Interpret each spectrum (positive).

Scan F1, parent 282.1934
++++ (over 50%) at m/z 123.0906 [C7H11N2+] 172.1106 [C12H14N+] 255.1833 [C17H23N2+ (HCN lost)].
+++ (20 to 50%) at m/z 109.0751 [C6H9N2+] 186.1261 [C13H16N+ (C5H8N2 lost)] 212.1415 [C15H18N+ (C3H6N2 lost)] 282.1938 [C18H24N3+ (precursor)].
++ (5 to 20%) at m/z 84.0802 [C5H10N+] 173.1183 [C12H15N+•] 183.1476.
+ (up to 5%) at m/z 82.0645 96.0800 174.1261 187.1338 264.1307.
Annotation: The ion is C18H24N3+. Retention time: 2.4 min.

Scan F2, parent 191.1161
++++ (over 50%) at m/z 191.1161 [C11H15N2O+ (precursor)].
++ (5 to 20%) at m/z 94.0643 [C6H8N+ (C5H7NO lost)] 146.0952 [C10H12N+ (CH3NO lost)] 163.1216 [C10H15N2+ (CO lost)].
+ (up to 5%) at m/z 80.0490 [C5H6N+] 81.0693 [C6H9+] 82.0645 [C5H8N+] 96.0434 [C5H6NO+ (C6H9N lost)] 96.0799 [C6H10N+ (C5H5NO lost)] 105.0689 [C8H9+ (C3H6N2O lost)] 105.9621 106.0638 [C7H8N+ (C4H7NO lost)] 108.0800 [C7H10N+ (C4H5NO lost)] 110.0592 [C6H8NO+ (C5H7N lost)] 118.0637 [C8H8N+ (C3H7NO lost)] 120.0796 [C8H10N+ (C3H5NO lost)] 121.0748 [C7H9N2+ (C4H6O lost)] 124.0747 [C7H10NO+ (C4H5N lost)] 132.0797 [C9H10N+ (C2H5NO lost)] 134.0951 [C9H12N+ (C2H3NO lost)] 135.0905 [C8H11N2+ (C3H4O lost)] 142.0849 147.0906 [C9H11N2+ (C2H4O lost)] 148.0743 [C9H10NO+ (C2H5N lost)] 148.1107 [C10H14N+ (HNCO lost)] 149.0697 [C8H9N2O+ (C3H6 lost)] 149.1058 [C9H13N2+ (C2H2O lost)] 150.0897 [C9H12NO+ (C2H3N lost)] 160.0744 [C10H10NO+ (CH5N lost)] 162.0776 [C9H10N2O+•] 163.0849 [C9H11N2O+ (C2H4 lost)] 164.1054 [C10H14NO+ (HCN lost)] 173.1064 [C11H13N2+ (H2O lost)] 174.0896 [C11H12NO+ (NH3 lost)] 174.1257 176.0931 [C10H12N2O+•].
Annotation: The ion is C11H15N2O+. Retention time: 2.5 min.

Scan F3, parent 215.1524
++++ (over 50%) at m/z 215.1523 [C14H19N2+ (precursor)].
++ (5 to 20%) at m/z 91.0534 [C7H7+].
+ (up to 5%) at m/z 86.0958 [C5H12N+] 88.1112 [C5H14N+] 90.0542 96.0800 [C6H10N+] 105.0690 [C8H9+] 120.0798 [C8H10N+ (C6H9N lost)] 122.0828 [C7H10N2+•] 124.0622 132.0794 [C9H10N+ (C5H9N lost)] 137.1061 [C8H13N2+ (C6H6 lost)] 146.0955 [C10H12N+ (C4H7N lost)] 156.0798 [C11H10N+ (C3H9N lost)] 170.0950 [C12H12N+ (C2H7N lost)] 170.1167 172.0978 172.1105 [C12H14N+ (C2H5N lost)] 173.1057 [C11H13N2+ (C3H6 lost)] 174.0892 187.0852 187.1209 [C12H15N2+ (C2H4 lost)] 198.0905 198.1263 [C14H16N+ (NH3 lost)].
Annotation: C14H19N2+; most likely C14H18N2 as [M+H]+. No structure assigned. Retention time: 2.5 min.
Possible structures for C14H20N2O [M+H-H2O]+ (probability): Cc1cccc(C)c1NC(=O)C1CCCCN1, p=0.14; something else, p=0.86

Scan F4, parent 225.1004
++++ (over 50%) at m/z 225.1003 [C14H13N2O+ (precursor)].
+++ (20 to 50%) at m/z 147.0540 [C8H7N2O+ (C6H6 lost)].
+ (up to 5%) at m/z 81.0694 83.0486 [C5H7O+] 91.0535 [C7H7+] 95.0847 104.0485 [C7H6N+] 109.1002 121.1003 137.1311 149.1311 160.9854 197.1059 198.0896.
Annotation: The ion is C14H13N2O+. Retention time: 3.3 min.

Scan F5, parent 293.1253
++++ (over 50%) at m/z 293.1263 [C18H17N2O2+ (precursor)].
++ (5 to 20%) at m/z 91.0535 [C7H7+] 202.0720 [C11H10N2O2+•].
+ (up to 5%) at m/z 80.0493 105.0693 [C8H9+] 107.0482 [C7H7O+] 107.9528 109.0636 122.0948 133.0885 134.0586 [C8H8NO+] 146.0589 159.0904 [C10H11N2+] 221.0462 233.0999 265.1319 [C17H17N2O+ (CO lost)] 275.1154 [C18H15N2O+ (H2O lost)].
Annotation: C18H17N2O2+; most likely C18H16N2O2 as [M+H]+. No structure assigned. Retention time: 3.5 min.

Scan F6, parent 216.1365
++++ (over 50%) at m/z 216.1362 [C14H18NO+ (precursor)].
++ (5 to 20%) at m/z 91.0536 [C7H7+] 105.0691 [C8H9+] 125.0829 131.0484 [C9H7O+ (C5H11N lost)] 157.1002 [C12H13+ (C2H5NO lost)] 160.1107 [C11H14N+ (C3H4O lost)].
+ (up to 5%) at m/z 80.0488 [C5H6N+] 84.0436 [C4H6NO+] 108.0798 [C7H10N+] 112.0746 [C6H10NO+] 117.0686 [C9H9+ (C5H9NO lost)] 118.0641 [C8H8N+ (C6H10O lost)] 119.0843 [C9H11+ (C5H7NO lost)] 120.0798 [C8H10N+ (C6H8O lost)] 121.0749 122.0588 [C7H8NO+ (C7H10 lost)] 124.0743 [C7H10NO+ (C7H8 lost)] 129.0685 [C10H9+ (C4H9NO lost)] 131.0838 [C10H11+ (C4H7NO lost)] 132.0794 [C9H10N+ (C5H8O lost)] 134.0955 [C9H12N+ (C5H6O lost)] 138.0536 138.0901 [C8H12NO+ (C6H6 lost)] 143.0840 [C11H11+ (C3H7NO lost)] 148.0748 [C9H10NO+ (C5H8 lost)] 148.1103 [C10H14N+ (C4H4O lost)] 151.9367 160.0743 [C10H10NO+ (C4H8 lost)] 171.1150 [C13H15+ (CH3NO lost)] 174.0888 175.1213 188.1051 [C12H14NO+ (C2H4 lost)] 188.1415 [C13H18N+ (CO lost)] 189.1365 198.0888.
Annotation: C14H18NO+; most likely C14H17NO as [M+H]+. No structure assigned. Retention time: 3.6 min.

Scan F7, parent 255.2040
++++ (over 50%) at m/z 95.0848 [C7H11+] 109.1004 [C8H13+] 175.1466 [C13H19+ (CH8N2O2 lost)] 193.1570 [C13H21O+ (CH6N2O lost)] 228.1942 [C13H26NO2+ (HCN lost)].
+++ (20 to 50%) at m/z 81.0694 [C6H9+] 83.0850 [C6H11+] 97.1003 [C7H13+] 211.1670 [C13H23O2+ (CH4N2 lost)].
++ (5 to 20%) at m/z 86.0957 [C5H12N+] 91.0533 [C7H7+] 93.0691 [C7H9+] 97.0641 [C6H9O+] 105.0691 [C8H9+] 107.0848 [C8H11+] 111.0795 [C7H11O+] 119.0845 [C9H11+] 121.1006 [C9H13+] 123.1156 [C9H15+] 130.0640 [C9H8N+] 133.1001 [C10H13+] 135.1156 [C10H15+] 137.0953 [C9H13O+] 147.1157 [C11H15+] 149.1318 [C11H17+] 151.1473 [C11H19+] 156.1007 [C8H14NO2+ (C6H13N lost)] 165.1620 [C12H21+ (C2H6N2O2 lost)] 177.1012 196.1104 210.1259 227.1172 238.1205 255.2057 [C14H27N2O2+ (precursor)].
+ (up to 5%) at m/z 144.0796 238.1765.
Annotation: The ion is C14H27N2O2+. Retention time: 3.6 min.

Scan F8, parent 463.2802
++++ (over 50%) at m/z 229.0841 [C14H13O3+] 313.1767 [C20H25O3+] 314.1844 [C20H26O3+•].
+++ (20 to 50%) at m/z 253.1199 [C17H17O2+] 271.1304 [C17H19O3+] 299.1614 [C19H23O3+].
++ (5 to 20%) at m/z 135.0792 [C9H11O+] 163.0741 [C10H11O2+] 211.0737 [C14H11O2+] 225.1251 [C16H17O+] 230.0917 243.1356 [C16H19O2+] 257.1150 [C16H17O3+] 270.1237 272.1379 [C17H20O3+•] 285.1820 [C19H25O2+] 337.1400 [C21H21O4+] 379.1882 [C24H27O4+ (C6H12 lost)].
+ (up to 5%) at m/z 83.0488 107.0850 149.0956 177.0891 211.1099 212.0818 214.0612 228.0773 238.0957 239.1049 [C16H15O2+] 319.1300 383.3111 421.2345 447.3435.
Annotation: The ion is C30H39O4+. Retention time: 6.4 min.

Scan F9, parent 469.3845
++++ (over 50%) at m/z 85.0278 [C4H5O2+] 291.2290 415.3535 [C28H47O2+ (3 H2O lost)].
+++ (20 to 50%) at m/z 81.0693 [C6H9+] 83.0849 [C6H11+] 95.0847 [C7H11+] 97.1003 [C7H13+] 109.1002 [C8H13+] 121.1001 [C9H13+] 433.3636 [C28H49O3+ (2 H2O lost)].
++ (5 to 20%) at m/z 85.1005 [C6H13+] 93.0691 [C7H9+] 97.0639 [C6H9O+] 103.0380 [C4H7O3+] 105.0689 [C8H9+] 107.0846 [C8H11+] 111.0794 [C7H11O+] 111.1158 [C8H15+] 119.0844 [C9H11+] 123.1157 [C9H15+] 125.0950 [C8H13O+] 133.1000 [C10H13+] 135.1156 [C10H15+] 145.0999 [C11H13+] 147.1156 [C11H15+] 149.1312 [C11H17+] 153.1260 [C10H17O+] 161.1311 [C12H17+] 163.1467 [C12H19+] 175.1466 [C13H19+] 177.1623 [C13H21+] 189.1620 [C14H21+] 245.2243 [C18H29+] 263.2342 [C18H31O+] 349.3438 [C24H45O+] 397.3429 [C28H45O+ (H8O4 lost)].
Annotation: Best ion formula, uncertain: C28H53O5+. Retention time: 6.7 min.

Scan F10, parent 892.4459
++++ (over 50%) at m/z 197.0792 [C10H13O4+].
+++ (20 to 50%) at m/z 109.0275 [C6H5O2+] 267.1202 [C14H19O5+].
++ (5 to 20%) at m/z 127.0379 [C6H7O3+] 169.0481 [C8H9O4+] 239.0893 [C12H15O5+].
Annotation: C42H70NO19+; most likely C42H66O19 as [M+NH4]+. No structure assigned. Likely class: Organooxygen compounds. Retention time: 6.9 min.
Possible structures for C42H66O19 [M+NH4]+ (probability): CC(=O)OC1C(OC(=O)C(C)C)C(COC(=O)C(C)C)OC1(COC(=O)C(C)C)OC1OC(COC(=O)C(C)C)C(OC(=O)C(C)C)C(OC(=O)C(C)C)C1OC(=O)C(C)C, p=0.19; CC(=O)OCC1OC(OC2OC(COC(=O)C(C)C)C(OC(=O)C(C)C)C(OC(=O)C(C)C)C2OC(=O)C(C)C)C(OC(=O)C(C)C)C(OC(=O)C(C)C)C1OC(=O)C(C)C, p=0.05; CC(=O)OC1C(COC(=O)C(C)C)OC(OC2OC(COC(=O)C(C)C)C(OC(=O)C(C)C)C(OC(=O)C(C)C)C2OC(=O)C(C)C)C(OC(=O)C(C)C)C1OC(=O)C(C)C, p=0.04; something else, p=0.72

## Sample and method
Organism or sample type: Homo sapiens
Instrument: Q Exactive
Run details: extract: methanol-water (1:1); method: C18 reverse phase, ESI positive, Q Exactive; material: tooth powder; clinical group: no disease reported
Dataset: phase2 1000 teeth
